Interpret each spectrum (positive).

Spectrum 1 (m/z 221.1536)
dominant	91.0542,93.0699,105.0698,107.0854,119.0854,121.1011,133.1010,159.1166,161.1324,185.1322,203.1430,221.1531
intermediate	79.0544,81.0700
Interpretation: The ion is C14H21O2+. tR 371 s.
Fragment ions: 79.0544 = C6H7+ | 81.0700 = C6H9+ | 91.0542 = C7H7+ | 93.0699 = C7H9+ | 105.0698 = C8H9+ | 107.0854 = C8H11+ | 119.0854 = C9H11+ | 159.1166 = C12H15+ | 161.1324 = C12H17+ | 185.1322 = C14H17+ | 203.1430 = C14H19O+ | 221.1531 = C14H21O2+ (precursor)

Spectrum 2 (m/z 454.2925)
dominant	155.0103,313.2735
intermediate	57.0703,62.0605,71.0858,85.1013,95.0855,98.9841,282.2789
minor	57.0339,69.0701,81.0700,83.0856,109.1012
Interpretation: lysophosphatidylethanolamine; LPE 16:0; C21H44NO7P; [M+H]+. Branching and the place of the chain on the backbone are not determined. tR 373 s.
Fragment ions: 57.0703 = C4H9+ | 62.0605 = C2H8NO+ | 71.0858 = C5H11+ | 81.0700 = C6H9+ | 83.0856 = C6H11+ | 85.1013 = C6H13+ | 95.0855 = C7H11+ | 98.9841 = H4O4P+ | 109.1012 = C8H13+ | 155.0103 = C3H8O5P+ | 282.2789 = C18H36NO+ | 313.2735 = C19H37O3+

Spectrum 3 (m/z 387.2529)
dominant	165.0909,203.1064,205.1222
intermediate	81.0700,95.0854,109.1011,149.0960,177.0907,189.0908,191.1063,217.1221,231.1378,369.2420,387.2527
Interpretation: The ion is C24H35O4+. Class: Prenol lipids. tR 375 s.
Fragment ions: 81.0700 = C6H9+ | 95.0854 = C7H11+ | 109.1011 = C8H13+ | 149.0960 = C10H13O+ | 165.0909 = C10H13O2+ | 177.0907 = C11H13O2+ | 189.0908 = C12H13O2+ | 191.1063 = C12H15O2+ | 203.1064 = C13H15O2+ | 205.1222 = C13H17O2+ | 217.1221 = C14H17O2+ | 231.1378 = C15H19O2+ | 369.2420 = C24H33O3+ | 387.2527 = C24H35O4+ (precursor)

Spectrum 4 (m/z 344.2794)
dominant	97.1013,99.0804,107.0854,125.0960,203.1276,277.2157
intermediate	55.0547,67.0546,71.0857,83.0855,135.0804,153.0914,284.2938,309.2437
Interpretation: The ion is C19H38NO4+. Class: Fatty Acyls. tR 376 s.
Fragment ions: 55.0547 = C4H7+ | 67.0546 = C5H7+ | 71.0857 = C5H11+ | 83.0855 = C6H11+ | 97.1013 = C7H13+ | 99.0804 = C6H11O+ | 107.0854 = C8H11+ | 125.0960 = C8H13O+ | 135.0804 = C9H11O+ | 153.0914 = C9H13O2+ | 203.1276 = C10H19O4+ | 277.2157 = C18H29O2+

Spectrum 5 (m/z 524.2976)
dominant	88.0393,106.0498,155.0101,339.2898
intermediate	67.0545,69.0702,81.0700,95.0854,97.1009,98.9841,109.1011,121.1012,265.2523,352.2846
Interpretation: C24H46NO9P, [M+H]+: LPS 18:1 or an isomer (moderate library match). Class: lysophosphatidylserine. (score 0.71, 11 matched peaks). tR 377 s.
Fragment ions: 81.0700 = C6H9+ | 88.0393 = C3H6NO2+ | 98.9841 = H4O4P+ | 106.0498 = C3H8NO3+ | 109.1011 = C8H13+ | 155.0101 = C3H8O5P+ | 265.2523 = C18H33O+ | 339.2898 = C21H39O3+ | 352.2846 = C21H38NO3+

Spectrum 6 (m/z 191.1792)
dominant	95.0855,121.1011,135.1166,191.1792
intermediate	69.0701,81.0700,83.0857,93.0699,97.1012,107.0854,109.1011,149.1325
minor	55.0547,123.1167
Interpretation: The ion is C14H23+. tR 379 s.
Fragment ions: 55.0547 = C4H7+ | 69.0701 = C5H9+ | 81.0700 = C6H9+ | 83.0857 = C6H11+ | 93.0699 = C7H9+ | 95.0855 = C7H11+ | 97.1012 = C7H13+ | 107.0854 = C8H11+ | 109.1011 = C8H13+ | 123.1167 = C9H15+ | 149.1325 = C11H17+ | 191.1792 = C14H23+ (precursor)

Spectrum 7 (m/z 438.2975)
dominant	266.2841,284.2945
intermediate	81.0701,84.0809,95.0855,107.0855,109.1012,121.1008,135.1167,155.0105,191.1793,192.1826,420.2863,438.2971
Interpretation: Tentative: LPE O-16:1 (C21H44NO6P, [M+H]+). Double-bond position and branching are not determined. Compound class: ether lysophosphatidylethanolamine. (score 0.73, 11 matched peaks). tR 380 s.
Fragment ions: 81.0701 = C6H9+ | 84.0809 = C5H10N+ | 95.0855 = C7H11+ | 155.0105 = C3H8O5P+ | 266.2841 = C18H36N+ | 284.2945 = C18H38NO+ | 420.2863 = C21H43NO5P+ | 438.2971 = C21H45NO6P+ (precursor)

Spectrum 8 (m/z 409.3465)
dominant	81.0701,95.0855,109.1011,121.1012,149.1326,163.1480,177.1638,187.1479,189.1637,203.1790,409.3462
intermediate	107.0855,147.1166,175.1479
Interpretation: The ion is C29H45O+. tR 384 s.
Fragment ions: 81.0701 = C6H9+ | 95.0855 = C7H11+ | 107.0855 = C8H11+ | 109.1011 = C8H13+ | 149.1326 = C11H17+ | 163.1480 = C12H19+ | 175.1479 = C13H19+ | 177.1638 = C13H21+ | 187.1479 = C14H19+ | 189.1637 = C14H21+ | 203.1790 = C15H23+ | 409.3462 = C29H45O+ (precursor)
Chance of each structure for C29H44O [M+H]+: 24-Norursa-3,12-dien-11-one, CC1=CCCC2(C)C1CCC1(C)C2C(=O)C=C2C3C(C)C(C)CCC3(C)CCC21C (0.08) | CC1(C)CCC2=C(C1)C1=CCC3C4(C)CCC(=O)C(C)(C)C4CCC3(C)C1(C)CC2 (in silico) (0.03) | not listed (0.89)

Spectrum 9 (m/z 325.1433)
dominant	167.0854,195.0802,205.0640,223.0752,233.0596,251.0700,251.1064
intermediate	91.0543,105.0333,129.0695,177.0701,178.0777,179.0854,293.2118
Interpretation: C20H21O4+; most likely C20H20O4 as [M+H]+. No structure assigned. tR 384 s.
Fragment ions: 91.0543 = C7H7+ | 105.0333 = C7H5O+ | 129.0695 = C10H9+ | 167.0854 = C13H11+ | 177.0701 = C14H9+ | 179.0854 = C14H11+ | 195.0802 = C14H11O+ | 205.0640 = C15H9O+ | 223.0752 = C15H11O2+ | 251.0700 = C16H11O3+ | 251.1064 = C17H15O2+
Chance of each structure for C20H20O4 [M+H]+: diethyl (E)-2,3-diphenylbut-2-enedioate, CCOC(=O)C(=C(C(=O)OCC)c1ccccc1)c1ccccc1 (0.34) | not listed (0.66)

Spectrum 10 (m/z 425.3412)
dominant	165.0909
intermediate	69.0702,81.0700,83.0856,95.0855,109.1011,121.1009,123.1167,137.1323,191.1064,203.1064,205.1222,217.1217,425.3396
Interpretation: C29H45O2+; most likely C29H44O2 as [M+H]+. No structure assigned. Class: Prenol lipids. tR 386 s.
Fragment ions: 69.0702 = C5H9+ | 81.0700 = C6H9+ | 83.0856 = C6H11+ | 95.0855 = C7H11+ | 109.1011 = C8H13+ | 123.1167 = C9H15+ | 137.1323 = C10H17+ | 165.0909 = C10H13O2+ | 191.1064 = C12H15O2+ | 203.1064 = C13H15O2+ | 205.1222 = C13H17O2+ | 217.1217 = C14H17O2+ | 425.3396 = C29H45O2+ (precursor)
Chance of each structure for C29H44O2 [M+H]+: alpha-Tocotrienol, CC(C)=CCCC(C)=CCCC(C)=CCCC1(C)CCc2c(C)c(O)c(C)c(C)c2O1 (0.51) | C=CC(=C(C)CCC=C(C)CCCC(C)C)C1(C)CCc2c(C)c(O)c(C)c(C)c2O1 (0.03) | not listed (0.46)

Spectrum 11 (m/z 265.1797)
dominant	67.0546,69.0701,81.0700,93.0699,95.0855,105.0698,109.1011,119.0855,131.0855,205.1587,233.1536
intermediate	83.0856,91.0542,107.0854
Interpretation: The ion is C16H25O3+. tR 386 s.
Fragment ions: 67.0546 = C5H7+ | 69.0701 = C5H9+ | 81.0700 = C6H9+ | 83.0856 = C6H11+ | 91.0542 = C7H7+ | 93.0699 = C7H9+ | 95.0855 = C7H11+ | 105.0698 = C8H9+ | 107.0854 = C8H11+ | 109.1011 = C8H13+ | 119.0855 = C9H11+ | 131.0855 = C10H11+ | 205.1587 = C14H21O+ | 233.1536 = C15H21O2+

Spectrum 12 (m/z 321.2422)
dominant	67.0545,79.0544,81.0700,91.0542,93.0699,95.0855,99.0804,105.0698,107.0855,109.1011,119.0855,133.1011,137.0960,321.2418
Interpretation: C20H33O3+; most likely C20H32O3 as [M+H]+. No structure assigned. tR 386 s.
Fragment ions: 67.0545 = C5H7+ | 79.0544 = C6H7+ | 81.0700 = C6H9+ | 91.0542 = C7H7+ | 93.0699 = C7H9+ | 95.0855 = C7H11+ | 99.0804 = C6H11O+ | 105.0698 = C8H9+ | 107.0855 = C8H11+ | 109.1011 = C8H13+ | 119.0855 = C9H11+ | 137.0960 = C9H13O+ | 321.2418 = C20H33O3+ (precursor)

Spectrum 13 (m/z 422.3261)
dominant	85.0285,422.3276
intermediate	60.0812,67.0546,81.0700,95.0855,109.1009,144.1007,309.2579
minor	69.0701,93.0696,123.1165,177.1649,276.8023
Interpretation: The ion is C25H44NO4+. Class: Fatty Acyls. tR 387 s.
Fragment ions: 60.0812 = C3H10N+ | 67.0546 = C5H7+ | 69.0701 = C5H9+ | 81.0700 = C6H9+ | 85.0285 = C4H5O2+ | 95.0855 = C7H11+ | 109.1009 = C8H13+ | 123.1165 = C9H15+ | 309.2579 = C23H33+ | 422.3276 = C25H44NO4+ (precursor)

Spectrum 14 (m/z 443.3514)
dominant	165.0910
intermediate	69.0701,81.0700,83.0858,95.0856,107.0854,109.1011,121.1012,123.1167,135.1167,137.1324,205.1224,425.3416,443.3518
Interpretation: The ion is C29H47O3+. Class: Prenol lipids. tR 387 s.
Fragment ions: 69.0701 = C5H9+ | 81.0700 = C6H9+ | 83.0858 = C6H11+ | 95.0856 = C7H11+ | 107.0854 = C8H11+ | 109.1011 = C8H13+ | 123.1167 = C9H15+ | 137.1324 = C10H17+ | 165.0910 = C10H13O2+ | 205.1224 = C13H17O2+ | 425.3416 = C29H45O2+ | 443.3518 = C29H47O3+ (precursor)
Chance of each structure: 13'-carboxy-alpha-tocopherol, Cc1c(C)c2c(c(C)c1O)CCC(C)(CCCC(C)CCCC(C)CCCC(C)C(=O)O)O2 as [M+H-H2O]+ (0.17) | CC(C)=CCCC(C)=CCCC(C)=CCCC(C)(O)CCc1c(C)c(O)c(C)c(C)c1O as [M+H]+ (0.06) | CC(C=O)=CCCC(C)CCCC(C)CCCC1(C)CCc2c(C)c(O)c(C)c(C)c2O1 as [M+H]+ (in silico) (0.04) | not listed (0.73)

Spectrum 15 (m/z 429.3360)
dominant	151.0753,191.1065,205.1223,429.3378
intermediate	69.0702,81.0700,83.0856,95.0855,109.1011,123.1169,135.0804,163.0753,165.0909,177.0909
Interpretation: The ion is C28H45O3+. Class: Prenol lipids. tR 388 s.
Fragment ions: 69.0702 = C5H9+ | 81.0700 = C6H9+ | 83.0856 = C6H11+ | 95.0855 = C7H11+ | 109.1011 = C8H13+ | 123.1169 = C9H15+ | 135.0804 = C9H11O+ | 151.0753 = C9H11O2+ | 163.0753 = C10H11O2+ | 165.0909 = C10H13O2+ | 177.0909 = C11H13O2+ | 191.1065 = C12H15O2+ | 205.1223 = C13H17O2+ | 429.3378 = C28H45O3+ (precursor)

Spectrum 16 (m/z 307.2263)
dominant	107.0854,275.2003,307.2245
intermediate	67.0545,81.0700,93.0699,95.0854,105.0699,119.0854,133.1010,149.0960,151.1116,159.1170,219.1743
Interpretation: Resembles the [M+H-2H2O]+ spectrum of FA 18:2;O3 (m/z 293.2111); the precursor differs by +CH2. That gives C19H31O3+. Reads as one more CH2 (methylated form or homolog). Treat the relationship as a lead only. tR 388 s.
Fragment ions: 67.0545 = C5H7+ | 81.0700 = C6H9+ | 93.0699 = C7H9+ | 95.0854 = C7H11+ | 105.0699 = C8H9+ | 107.0854 = C8H11+ | 119.0854 = C9H11+ | 149.0960 = C10H13O+ | 151.1116 = C10H15O+ | 159.1170 = C12H15+ | 275.2003 = C18H27O2+ | 307.2245 = C19H31O3+ (precursor)

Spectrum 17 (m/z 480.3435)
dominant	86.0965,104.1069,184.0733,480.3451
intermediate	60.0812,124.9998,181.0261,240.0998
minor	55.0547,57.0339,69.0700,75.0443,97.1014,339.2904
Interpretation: The ion is C24H51NO6P+. Class: Glycerophospholipids. tR 389 s.
Fragment ions: 60.0812 = C3H10N+ | 86.0965 = C5H12N+ | 104.1069 = C5H14NO+ | 124.9998 = C2H6O4P+ | 181.0261 = C5H10O5P+ | 184.0733 = C5H15NO4P+ | 240.0998 = C8H19NO5P+ | 339.2904 = C21H39O3+ | 480.3451 = C24H51NO6P+ (precursor)

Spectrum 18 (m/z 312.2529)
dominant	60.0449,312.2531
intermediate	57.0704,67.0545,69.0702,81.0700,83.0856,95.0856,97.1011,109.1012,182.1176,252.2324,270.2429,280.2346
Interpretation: The ion is C18H34NO3+. tR 389 s.
Fragment ions: 57.0704 = C4H9+ | 60.0449 = C2H6NO+ | 67.0545 = C5H7+ | 69.0702 = C5H9+ | 81.0700 = C6H9+ | 83.0856 = C6H11+ | 95.0856 = C7H11+ | 97.1011 = C7H13+ | 109.1012 = C8H13+ | 182.1176 = C10H16NO2+ | 252.2324 = C16H30NO+ | 270.2429 = C16H32NO2+ | 312.2531 = C18H34NO3+ (precursor)

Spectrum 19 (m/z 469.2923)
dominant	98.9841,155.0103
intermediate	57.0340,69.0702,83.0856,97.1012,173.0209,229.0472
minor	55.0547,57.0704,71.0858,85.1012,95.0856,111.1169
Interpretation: [M+H]+ of LPG O-16:1, C22H45O8P. tR 390 s.
Fragment ions: 57.0340 = C3H5O+ | 57.0704 = C4H9+ | 69.0702 = C5H9+ | 83.0856 = C6H11+ | 97.1012 = C7H13+ | 98.9841 = H4O4P+ | 155.0103 = C3H8O5P+ | 173.0209 = C3H10O6P+ | 229.0472 = C6H14O7P+

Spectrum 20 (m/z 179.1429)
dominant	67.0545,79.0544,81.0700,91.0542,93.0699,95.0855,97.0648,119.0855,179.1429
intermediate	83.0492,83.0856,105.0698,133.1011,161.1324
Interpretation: The ion is C12H19O+. tR 390 s.
Fragment ions: 67.0545 = C5H7+ | 79.0544 = C6H7+ | 81.0700 = C6H9+ | 83.0492 = C5H7O+ | 83.0856 = C6H11+ | 91.0542 = C7H7+ | 93.0699 = C7H9+ | 95.0855 = C7H11+ | 97.0648 = C6H9O+ | 105.0698 = C8H9+ | 119.0855 = C9H11+ | 161.1324 = C12H17+ | 179.1429 = C12H19O+ (precursor)

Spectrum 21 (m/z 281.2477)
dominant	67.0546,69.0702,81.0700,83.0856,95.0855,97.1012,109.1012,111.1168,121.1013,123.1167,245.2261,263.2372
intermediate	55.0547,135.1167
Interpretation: The ion is C18H33O2+. tR 391 s.
Fragment ions: 55.0547 = C4H7+ | 67.0546 = C5H7+ | 69.0702 = C5H9+ | 81.0700 = C6H9+ | 83.0856 = C6H11+ | 95.0855 = C7H11+ | 97.1012 = C7H13+ | 109.1012 = C8H13+ | 111.1168 = C8H15+ | 123.1167 = C9H15+ | 245.2261 = C18H29+ | 263.2372 = C18H31O+

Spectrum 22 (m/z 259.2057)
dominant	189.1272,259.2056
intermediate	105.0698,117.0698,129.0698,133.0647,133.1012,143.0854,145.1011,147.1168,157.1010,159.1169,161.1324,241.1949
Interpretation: The ion is C18H27O+. tR 391 s.
Fragment ions: 105.0698 = C8H9+ | 117.0698 = C9H9+ | 129.0698 = C10H9+ | 133.0647 = C9H9O+ | 143.0854 = C11H11+ | 157.1010 = C12H13+ | 159.1169 = C12H15+ | 161.1324 = C12H17+ | 189.1272 = C13H17O+ | 241.1949 = C18H25+ | 259.2056 = C18H27O+ (precursor)

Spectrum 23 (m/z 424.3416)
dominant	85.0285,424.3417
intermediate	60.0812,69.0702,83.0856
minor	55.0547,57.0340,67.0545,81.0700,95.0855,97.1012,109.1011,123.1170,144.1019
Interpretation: The ion is C25H46NO4+. Class: Fatty Acyls. tR 392 s.
Fragment ions: 55.0547 = C4H7+ | 60.0812 = C3H10N+ | 69.0702 = C5H9+ | 83.0856 = C6H11+ | 85.0285 = C4H5O2+ | 144.1019 = C7H14NO2+ | 424.3417 = C25H46NO4+ (precursor)

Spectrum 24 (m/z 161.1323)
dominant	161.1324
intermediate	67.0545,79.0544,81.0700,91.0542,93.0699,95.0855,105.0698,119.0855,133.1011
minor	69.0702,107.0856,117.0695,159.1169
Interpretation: The ion is C12H17+. tR 392 s.
Fragment ions: 67.0545 = C5H7+ | 69.0702 = C5H9+ | 79.0544 = C6H7+ | 81.0700 = C6H9+ | 91.0542 = C7H7+ | 93.0699 = C7H9+ | 95.0855 = C7H11+ | 105.0698 = C8H9+ | 107.0856 = C8H11+ | 117.0695 = C9H9+ | 119.0855 = C9H11+ | 161.1324 = C12H17+ (precursor)

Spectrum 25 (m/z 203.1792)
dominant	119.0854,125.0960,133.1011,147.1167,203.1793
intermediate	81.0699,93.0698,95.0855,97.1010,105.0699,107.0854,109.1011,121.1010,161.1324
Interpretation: The ion is C15H23+. tR 393 s.
Fragment ions: 81.0699 = C6H9+ | 93.0698 = C7H9+ | 95.0855 = C7H11+ | 97.1010 = C7H13+ | 105.0699 = C8H9+ | 107.0854 = C8H11+ | 109.1011 = C8H13+ | 119.0854 = C9H11+ | 161.1324 = C12H17+ | 203.1793 = C15H23+ (precursor)

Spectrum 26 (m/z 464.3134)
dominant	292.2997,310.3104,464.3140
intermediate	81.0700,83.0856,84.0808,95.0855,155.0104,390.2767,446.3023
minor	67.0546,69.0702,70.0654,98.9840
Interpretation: C23H47NO6P+; most likely C23H46NO6P as [M+H]+. No structure assigned. Class: Glycerophospholipids. tR 394 s.
Fragment ions: 67.0546 = C5H7+ | 69.0702 = C5H9+ | 70.0654 = C4H8N+ | 81.0700 = C6H9+ | 83.0856 = C6H11+ | 84.0808 = C5H10N+ | 95.0855 = C7H11+ | 98.9840 = H4O4P+ | 155.0104 = C3H8O5P+ | 292.2997 = C20H38N+ | 310.3104 = C20H40NO+ | 390.2767 = C20H41NO4P+ | 446.3023 = C23H45NO5P+ | 464.3140 = C23H47NO6P+ (precursor)
Chance of each structure for C23H46NO6P [M+H]+: CCCCCC=CCC=CCCCCCCCCNCCOP(=O)(O)OCC(O)CO (in silico) (0.13) | not listed (0.87)

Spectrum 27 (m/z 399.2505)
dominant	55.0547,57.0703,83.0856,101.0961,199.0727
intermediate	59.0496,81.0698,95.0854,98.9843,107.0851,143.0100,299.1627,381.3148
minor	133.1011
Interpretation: C18H39O7P, seen as [M+H]+; assigned to Tri(butoxyethyl)phosphate, CCCCOCCOP(=O)(OCCOCCCC)OCCOCCCC. Class: Organic phosphoric acids and derivatives. tR 394 s.
Fragment ions: 55.0547 = C4H7+ | 57.0703 = C4H9+ (*CCCC) | 59.0496 = C3H7O+ | 81.0698 = C6H9+ | 83.0856 = C6H11+ | 95.0854 = C7H11+ | 98.9843 = H4O4P+ | 101.0961 = C6H13O+ (*CCOCCCC) | 107.0851 = C8H11+ | 143.0100 = C2H8O5P+ | 199.0727 = C6H16O5P+ | 299.1627 = C12H28O6P+ (*OP(=O)(OCCOCCCC)OCCOCCCC)
Chance of each structure for C18H39O7P [M+H]+: Tri(butoxyethyl)phosphate, CCCCOCCOP(=O)(OCCOCCCC)OCCOCCCC (0.96) | not listed (0.04)

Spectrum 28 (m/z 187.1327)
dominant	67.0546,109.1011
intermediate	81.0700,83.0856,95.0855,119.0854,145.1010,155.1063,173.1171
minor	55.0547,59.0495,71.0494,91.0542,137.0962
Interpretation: C10H19O3+; most likely C10H18O3 as [M+H]+. No structure assigned. tR 395 s.
Fragment ions: 59.0495 = C3H7O+ | 67.0546 = C5H7+ | 81.0700 = C6H9+ | 83.0856 = C6H11+ | 95.0855 = C7H11+ | 109.1011 = C8H13+ | 119.0854 = C9H11+ | 137.0962 = C9H13O+ | 155.1063 = C9H15O2+ | 173.1171 = C9H17O3+
Chance of each structure for C10H18O3 [M+H]+: Methyl 9-oxononanoate, COC(=O)CCCCCCCC=O (0.22) | not listed (0.78)

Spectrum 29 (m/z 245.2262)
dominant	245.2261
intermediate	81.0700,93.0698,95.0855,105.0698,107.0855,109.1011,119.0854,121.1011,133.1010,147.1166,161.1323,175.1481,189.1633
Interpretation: The ion is C18H29+. tR 396 s.
Fragment ions: 81.0700 = C6H9+ | 93.0698 = C7H9+ | 95.0855 = C7H11+ | 105.0698 = C8H9+ | 107.0855 = C8H11+ | 109.1011 = C8H13+ | 119.0854 = C9H11+ | 161.1323 = C12H17+ | 175.1481 = C13H19+ | 189.1633 = C14H21+ | 245.2261 = C18H29+ (precursor)

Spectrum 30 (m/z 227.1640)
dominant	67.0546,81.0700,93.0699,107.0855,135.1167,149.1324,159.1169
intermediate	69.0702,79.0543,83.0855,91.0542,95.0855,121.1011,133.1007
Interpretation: The ion is C13H23O3+. Class: Fatty Acyls. tR 396 s.
Fragment ions: 67.0546 = C5H7+ | 69.0702 = C5H9+ | 79.0543 = C6H7+ | 81.0700 = C6H9+ | 83.0855 = C6H11+ | 91.0542 = C7H7+ | 93.0699 = C7H9+ | 95.0855 = C7H11+ | 107.0855 = C8H11+ | 149.1324 = C11H17+ | 159.1169 = C12H15+

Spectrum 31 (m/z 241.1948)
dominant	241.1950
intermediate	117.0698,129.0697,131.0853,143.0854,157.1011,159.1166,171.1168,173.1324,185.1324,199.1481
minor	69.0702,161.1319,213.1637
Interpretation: The ion is C18H25+. tR 397 s.
Fragment ions: 69.0702 = C5H9+ | 117.0698 = C9H9+ | 129.0697 = C10H9+ | 131.0853 = C10H11+ | 143.0854 = C11H11+ | 157.1011 = C12H13+ | 159.1166 = C12H15+ | 161.1319 = C12H17+ | 171.1168 = C13H15+ | 173.1324 = C13H17+ | 185.1324 = C14H17+ | 199.1481 = C15H19+ | 213.1637 = C16H21+ | 241.1950 = C18H25+ (precursor)

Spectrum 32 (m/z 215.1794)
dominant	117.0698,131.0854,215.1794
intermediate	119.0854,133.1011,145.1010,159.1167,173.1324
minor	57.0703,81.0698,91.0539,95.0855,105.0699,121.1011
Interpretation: The ion is C16H23+. tR 400 s.
Fragment ions: 57.0703 = C4H9+ | 91.0539 = C7H7+ | 95.0855 = C7H11+ | 105.0699 = C8H9+ | 117.0698 = C9H9+ | 119.0854 = C9H11+ | 131.0854 = C10H11+ | 159.1167 = C12H15+ | 173.1324 = C13H17+ | 215.1794 = C16H23+ (precursor)

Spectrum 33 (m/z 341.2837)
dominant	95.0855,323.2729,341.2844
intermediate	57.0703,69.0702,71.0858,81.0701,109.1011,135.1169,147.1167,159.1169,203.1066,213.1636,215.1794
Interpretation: The ion is C24H37O+. tR 400 s.
Fragment ions: 57.0703 = C4H9+ | 69.0702 = C5H9+ | 71.0858 = C5H11+ | 81.0701 = C6H9+ | 95.0855 = C7H11+ | 109.1011 = C8H13+ | 159.1169 = C12H15+ | 213.1636 = C16H21+ | 215.1794 = C16H23+ | 323.2729 = C24H35+ | 341.2844 = C24H37O+ (precursor)

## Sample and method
Source given for the study: environmental samples
Acquired on: Q Exactive
This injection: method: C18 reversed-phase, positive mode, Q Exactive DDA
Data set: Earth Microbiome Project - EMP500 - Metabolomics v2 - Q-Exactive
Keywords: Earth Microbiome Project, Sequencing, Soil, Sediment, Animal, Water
